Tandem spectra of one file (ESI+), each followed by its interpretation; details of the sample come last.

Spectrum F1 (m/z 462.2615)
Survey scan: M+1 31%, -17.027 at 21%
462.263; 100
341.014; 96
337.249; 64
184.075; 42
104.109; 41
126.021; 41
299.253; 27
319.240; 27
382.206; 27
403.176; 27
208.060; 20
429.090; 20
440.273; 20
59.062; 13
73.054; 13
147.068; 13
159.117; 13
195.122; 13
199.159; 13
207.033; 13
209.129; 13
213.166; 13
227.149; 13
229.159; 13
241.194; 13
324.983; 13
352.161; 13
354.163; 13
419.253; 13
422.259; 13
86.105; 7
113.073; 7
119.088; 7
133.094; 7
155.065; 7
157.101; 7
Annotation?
[M+H]+ of LPC 14:3, C22H40NO7P (rule-based lipid annotation). Observed at 186 s.
Peak assignments: m/z 104.109 C5H14NO+ | m/z 126.021 C5H4NO3+ | m/z 157.101 C12H13+ | m/z 159.117 C12H15+ | m/z 184.075 C5H15NO4P+ | m/z 213.166 C16H21+ | m/z 229.159 C16H21O+ | m/z 319.240 C17H36O3P+ (C5H5NO4 lost) | m/z 462.263 C22H41NO7P+ (precursor)

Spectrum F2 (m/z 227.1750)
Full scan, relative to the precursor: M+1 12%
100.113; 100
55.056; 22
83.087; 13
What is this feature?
The ion is C12H23N2O2+. Confidence 0.99. Observed at 186 s.
Peak assignments: m/z 55.056 C4H7+ (C8H16N2O2 lost) | m/z 83.087 C6H11+ (C6H12N2O2 lost) | m/z 100.113 C6H14N+ (C6H9NO2 lost)

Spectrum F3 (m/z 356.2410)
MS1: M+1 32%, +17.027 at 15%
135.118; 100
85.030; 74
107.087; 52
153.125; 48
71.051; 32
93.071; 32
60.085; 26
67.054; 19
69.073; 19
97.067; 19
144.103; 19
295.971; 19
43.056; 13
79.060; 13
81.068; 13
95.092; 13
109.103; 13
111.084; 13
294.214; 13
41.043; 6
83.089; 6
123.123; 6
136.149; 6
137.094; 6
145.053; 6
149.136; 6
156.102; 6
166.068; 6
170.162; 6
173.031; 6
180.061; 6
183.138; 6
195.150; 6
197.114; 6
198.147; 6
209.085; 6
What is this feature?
Fragments are those of a acylcarnitine. Mass fits CAR 12:2;O, C19H33NO5, as [M+H]+. Observed at 187 s.
Peak assignments: m/z 67.054 C5H7+ | m/z 71.051 C4H7O+ | m/z 85.030 C4H5O2+ | m/z 93.071 C7H9+ | m/z 107.087 C8H11+ | m/z 109.103 C8H13+ | m/z 135.118 C10H15+ | m/z 144.103 C7H14NO2+ | m/z 156.102 C8H14NO2+ | m/z 166.068 C12H8N+ (C7H26O5 lost) | m/z 183.138 C11H19O2+ (C8H15NO3 lost)

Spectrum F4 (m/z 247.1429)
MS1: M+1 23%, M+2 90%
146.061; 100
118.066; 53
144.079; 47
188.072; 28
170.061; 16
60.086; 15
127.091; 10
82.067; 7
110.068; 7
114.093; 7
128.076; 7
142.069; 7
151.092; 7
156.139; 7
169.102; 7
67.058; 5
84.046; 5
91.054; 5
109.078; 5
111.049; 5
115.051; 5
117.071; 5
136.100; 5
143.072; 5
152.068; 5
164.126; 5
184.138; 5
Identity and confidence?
The ion is C14H19N2O2+. Class: Carboxylic acids and derivatives. Possibly formed in the source. Confidence 1.00. Observed at 183 s.
Peak assignments: m/z 82.067 C5H8N+ (C9H11NO2 lost) | m/z 84.046 C4H6NO+ (C10H13NO lost) | m/z 91.054 C7H7+ (C7H12N2O2 lost) | m/z 109.078 C6H9N2+ (C8H10O2 lost) | m/z 114.093 C6H12NO+ (C8H7NO lost) | m/z 115.051 C4H7N2O2+ (C10H12 lost) | m/z 117.071 C9H9+ (C5H10N2O2 lost) | m/z 118.066 C8H8N+ (C6H11NO2 lost) | m/z 146.061 C9H8NO+ (C5H11NO lost) | m/z 169.102 C13H13+ (CH6N2O2 lost) | m/z 170.061 C11H8NO+ (C3H11NO lost) | m/z 188.072 C11H10NO2+ (C3H9N lost)

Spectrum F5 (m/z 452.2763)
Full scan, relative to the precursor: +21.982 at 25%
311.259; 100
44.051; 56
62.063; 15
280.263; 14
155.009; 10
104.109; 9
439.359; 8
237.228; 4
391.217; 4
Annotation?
[M+H]+ of LPE 16:1, C21H42NO7P (rule-based lipid annotation). Double-bond position and branching are not determined. Observed at 185 s.
Peak assignments: m/z 44.051 C2H6N+ | m/z 311.259 C19H35O3+ (C2H8NO4P lost)

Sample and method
Source: Haliotis discus hannai
Instrument: ABI Sciex 5600 TripleTOF
Method: positive ion mode, HILIC
Acclimation: 30 °C for 62 days
Treatment: 31 °C acute heat for 3 hours
Material: hepatopancreas
Sample metadata: heat exposure: group H exposure to 31°C for 3hours; chromatography: HILIC; Acquity UPLC BEH Amide (100 x 2.1mm, 1.7µm)
Title: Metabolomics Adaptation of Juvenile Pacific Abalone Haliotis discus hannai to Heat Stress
